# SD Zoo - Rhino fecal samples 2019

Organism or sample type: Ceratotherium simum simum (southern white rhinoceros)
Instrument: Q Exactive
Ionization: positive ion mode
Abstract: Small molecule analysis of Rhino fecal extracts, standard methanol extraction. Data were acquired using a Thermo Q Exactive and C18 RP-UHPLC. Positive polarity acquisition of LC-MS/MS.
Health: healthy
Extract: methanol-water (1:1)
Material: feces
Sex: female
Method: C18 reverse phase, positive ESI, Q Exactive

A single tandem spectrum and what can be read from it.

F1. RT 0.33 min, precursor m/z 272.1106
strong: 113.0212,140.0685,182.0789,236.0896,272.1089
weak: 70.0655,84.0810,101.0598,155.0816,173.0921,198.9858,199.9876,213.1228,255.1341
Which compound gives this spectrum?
Ion formula C10H19NNaO6+; adduct and structure open. Estimated probability 0.91.
Fragment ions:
- 70.0655 = C4H8N+
- 84.0810 = C5H10N+
- 101.0598 = C5H9O2+
- 113.0212 = C3H6NaO3+
- 140.0685 = C5H11NNaO2+
- 182.0789 = C7H13NNaO3+
- 272.1089 = C10H19NNaO6+ precursor
